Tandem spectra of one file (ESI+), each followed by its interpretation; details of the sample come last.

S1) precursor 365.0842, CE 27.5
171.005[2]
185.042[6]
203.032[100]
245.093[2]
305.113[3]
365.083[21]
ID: Level 3: related to the [M+Na]+ ion of 3-[4-methoxy-2-[(2S,3R,4S,5S,6R)-3,4,5-trihydroxy-6-(hydroxymethyl)oxan-2-yl]oxyphenyl]propanoic acid, COc1ccc(CCC(=O)O)c(OC2OC(CO)C(O)C(O)C2O)c1, with -CH4 (-16.0313 Da). Likely C15H18O9, observed as [M+Na]+. The link is tentative.
Peak formulas, by exact mass: 365.083 C15H18NaO9+ (precursor); 203.032 C9H8NaO4+; 185.042 C6H10NaO5+

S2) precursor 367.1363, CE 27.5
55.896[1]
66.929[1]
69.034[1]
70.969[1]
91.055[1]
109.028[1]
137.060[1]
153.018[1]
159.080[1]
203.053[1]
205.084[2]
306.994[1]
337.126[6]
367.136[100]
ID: Likely formula C16H24O8 ([M+Na]+, ion C16H24NaO8+).
Peak formulas, by exact mass: 367.136 C16H24NaO8+ (precursor); 337.126 C15H22NaO7+ (loss of CH2O); 205.084 C10H14NaO3+; 203.053 C6H12NaO6+; 159.080 C11H11O+; 153.018 C7H5O4+; 137.060 C8H9O2+; 109.028 C6H5O2+; 91.055 C7H7+; 69.034 C4H5O+

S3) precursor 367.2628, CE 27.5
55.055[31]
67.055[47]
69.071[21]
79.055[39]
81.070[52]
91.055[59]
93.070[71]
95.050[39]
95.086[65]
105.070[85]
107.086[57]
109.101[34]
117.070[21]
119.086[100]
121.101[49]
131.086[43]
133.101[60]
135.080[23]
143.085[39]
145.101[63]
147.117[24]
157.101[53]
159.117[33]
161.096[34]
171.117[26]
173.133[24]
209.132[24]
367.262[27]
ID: Composition C25H35O2+; not identified further. Likely class: Prenol lipids.
Peak formulas, by exact mass: 367.262 C25H35O2+ (precursor); 209.132 C16H17+; 173.133 C13H17+; 171.117 C13H15+; 161.096 C11H13O+; 159.117 C12H15+; 157.101 C12H13+; 147.117 C11H15+; 145.101 C11H13+; 143.085 C11H11+; 135.080 C9H11O+; 133.101 C10H13+; 131.086 C10H11+; 121.101 C9H13+; 119.086 C9H11+; 117.070 C9H9+; 109.101 C8H13+; 107.086 C8H11+; 105.070 C8H9+; 95.086 C7H11+; 95.050 C6H7O+; 93.070 C7H9+; 91.055 C7H7+; 81.070 C6H9+; 79.055 C6H7+; 69.071 C5H9+; 67.055 C5H7+; 55.055 C4H7+

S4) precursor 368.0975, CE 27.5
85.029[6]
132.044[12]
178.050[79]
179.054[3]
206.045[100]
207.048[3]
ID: Composition C16H18NO9+; not identified further.
Peak formulas, by exact mass: 206.045 C10H8NO4+; 178.050 C9H8NO3+; 132.044 C8H6NO+; 85.029 C4H5O2+

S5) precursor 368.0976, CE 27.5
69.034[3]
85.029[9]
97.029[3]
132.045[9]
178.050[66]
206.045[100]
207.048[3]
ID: Composition C16H18NO9+; not identified further.
Peak formulas, by exact mass: 206.045 C10H8NO4+; 178.050 C9H8NO3+; 132.045 C8H6NO+; 85.029 C4H5O2+

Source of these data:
Source given for the study: Triadica sebifera
Mass spectrometer: Q Exactive
Title: Reference metabolome of Triadica sebifera, several tissues, redundant spectra removed
